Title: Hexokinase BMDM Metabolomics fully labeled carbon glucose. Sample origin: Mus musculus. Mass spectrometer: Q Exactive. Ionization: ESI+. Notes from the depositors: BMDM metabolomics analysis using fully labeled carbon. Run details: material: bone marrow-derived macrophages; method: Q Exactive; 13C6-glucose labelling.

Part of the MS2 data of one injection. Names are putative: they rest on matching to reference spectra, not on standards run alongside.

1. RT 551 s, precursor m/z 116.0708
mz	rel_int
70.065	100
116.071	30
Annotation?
C5H10NO2+; most likely C5H9NO2 as [M+H]+. No structure assigned. Confidence 0.94.
Peak formulas, by exact mass: 70.065 = C4H8N+; 116.071 = C5H10NO2+ precursor
Chance of each structure for C5H9NO2 [M+H]+: Proline, O=C(O)C1CCCN1: 39%; Allylglycine, C=CCC(N)C(=O)O: 3%; something else: 58%

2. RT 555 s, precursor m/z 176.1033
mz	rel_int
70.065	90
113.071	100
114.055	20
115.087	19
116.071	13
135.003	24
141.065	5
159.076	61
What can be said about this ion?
Citrulline, C6H13N3O3, [M+H]+, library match (level 2). SMILES NC(=O)NCCCC(N)C(=O)O.
Peak formulas, by exact mass: 70.065 = C4H8N+; 113.071 = C5H9N2O+; 114.055 = C5H8NO2+; 115.087 = C5H11N2O+; 116.071 = C5H10NO2+ from *CCCC(N)C(=O)O; 159.076 = C6H11N2O3+

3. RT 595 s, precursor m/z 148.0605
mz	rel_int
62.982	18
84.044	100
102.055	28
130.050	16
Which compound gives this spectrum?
C5H9NO4, seen as [M+H]+. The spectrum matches glutamic acid, NC(CCC(=O)O)C(=O)O (MSI level 2).
Peak formulas, by exact mass: 84.044 = C4H6NO+; 102.055 = C4H8NO2+; 130.050 = C5H8NO3+

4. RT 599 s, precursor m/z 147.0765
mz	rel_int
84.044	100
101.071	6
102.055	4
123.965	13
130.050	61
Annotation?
Level 2: Glutamine | C5H10N2O3 | [M+H]+ | N=C(O)CCC(N)C(=O)O.
Peak formulas, by exact mass: 84.044 = C4H6NO+; 101.071 = C4H9N2O+; 102.055 = C4H8NO2+; 130.050 = C5H8NO3+

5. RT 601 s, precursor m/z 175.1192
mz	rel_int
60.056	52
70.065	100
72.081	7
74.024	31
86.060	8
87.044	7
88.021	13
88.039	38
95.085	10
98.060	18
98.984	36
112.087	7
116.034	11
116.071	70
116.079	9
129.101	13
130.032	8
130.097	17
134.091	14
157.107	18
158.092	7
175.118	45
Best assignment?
C6H15N4O2+; most likely C6H14N4O2 as [M+H]+. No structure assigned. Confidence 0.91.
Peak formulas, by exact mass: 70.065 = C4H8N+; 72.081 = C4H10N+; 74.024 = C2H4NO2+; 86.060 = C4H8NO+; 87.044 = C4H7O2+; 88.039 = C3H6NO2+; 98.060 = C5H8NO+; 112.087 = C5H10N3+; 116.071 = C5H10NO2+; 130.097 = C5H12N3O+; 158.092 = C6H12N3O2+; 175.118 = C6H15N4O2+ precursor
Chance of each structure for C6H14N4O2 [M+H]+: Arginine, NC(N)=NCCCC(N)C(=O)O: 46%; something else: 54%

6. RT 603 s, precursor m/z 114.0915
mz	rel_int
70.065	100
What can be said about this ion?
C6H12NO+; most likely C6H11NO as [M+H]+. No structure assigned. Confidence 0.98.
Peak formulas, by exact mass: 70.065 = C4H8N+
Chance of each structure for C6H11NO [M+H]+: 2,4,5-trimethyl-2,5-dihydro-1,3-oxazole, CC1=NC(C)OC1C: 26%; something else: 74%

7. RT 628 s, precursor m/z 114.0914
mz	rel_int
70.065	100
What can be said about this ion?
C6H12NO+; most likely C6H11NO as [M+H]+. No structure assigned. Confidence 0.98.
Peak formulas, by exact mass: 70.065 = C4H8N+
Chance of each structure for C6H11NO [M+H]+: 2,4,5-trimethyl-2,5-dihydro-1,3-oxazole, CC1=NC(C)OC1C: 26%; something else: 74%

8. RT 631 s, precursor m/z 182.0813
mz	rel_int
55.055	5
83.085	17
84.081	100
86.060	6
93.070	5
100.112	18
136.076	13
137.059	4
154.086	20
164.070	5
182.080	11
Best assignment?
The ion is C9H12NO3+. Confidence 0.99.
Peak formulas, by exact mass: 55.055 = C4H7+; 83.085 = C6H11+; 84.081 = C5H10N+; 86.060 = C4H8NO+; 93.070 = C7H9+; 136.076 = C8H10NO+; 137.059 = C8H9O2+; 154.086 = C8H12NO2+; 164.070 = C9H10NO2+; 182.080 = C9H12NO3+ precursor

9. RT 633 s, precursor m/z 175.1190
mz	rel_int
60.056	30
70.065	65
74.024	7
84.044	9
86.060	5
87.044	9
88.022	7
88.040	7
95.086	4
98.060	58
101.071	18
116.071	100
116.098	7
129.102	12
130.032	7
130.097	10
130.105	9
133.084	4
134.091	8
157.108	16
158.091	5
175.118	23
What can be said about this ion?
Level 3: C6H14N4O2 | [M+H]+ | Arginine or isomer | N=C(N)NCCCC(N)C(=O)O.
Peak formulas, by exact mass: 70.065 = C4H8N+; 98.060 = C5H8NO+; 116.071 = C5H10NO2+; 130.097 = C5H12N3O+; 157.108 = C6H13N4O+; 175.118 = C6H15N4O2+ precursor

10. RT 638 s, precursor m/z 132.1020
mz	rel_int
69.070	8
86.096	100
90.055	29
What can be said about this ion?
C6H14NO2+; most likely C6H13NO2 as [M+H]+. No structure assigned. Class: Carboxylic acids and derivatives. Confidence 0.98.
Peak formulas, by exact mass: 69.070 = C5H9+; 86.096 = C5H12N+; 90.055 = C3H8NO2+
Chance of each structure for C6H13NO2 [M+H]+: Leucine, CC(C)CC(N)C(=O)O: 46%; Isoleucine, CCC(C)C(N)C(=O)O: 6%; something else: 48%

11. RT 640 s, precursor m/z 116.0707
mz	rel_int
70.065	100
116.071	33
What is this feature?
[M+H]+ of C5H9NO2: Proline, O=C(O)C1CCCN1. Confidence 0.97.
Peak formulas, by exact mass: 70.065 = C4H8N+ pyrrolinium (proline/pyrrolidine immonium); 116.071 = C5H10NO2+ precursor
Chance of each structure for C5H9NO2 [M+H]+: Proline, O=C(O)C1CCCN1: 97%; something else: 3%

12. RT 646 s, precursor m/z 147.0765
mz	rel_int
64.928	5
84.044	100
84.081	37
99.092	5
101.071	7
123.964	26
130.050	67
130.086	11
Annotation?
C5H10N2O3, seen as [M+H]+. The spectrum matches Glutamine, N=C(O)CCC(N)C(=O)O (MSI level 2).
Peak formulas, by exact mass: 84.044 = C4H6NO+; 101.071 = C4H9N2O+; 130.050 = C5H8NO3+
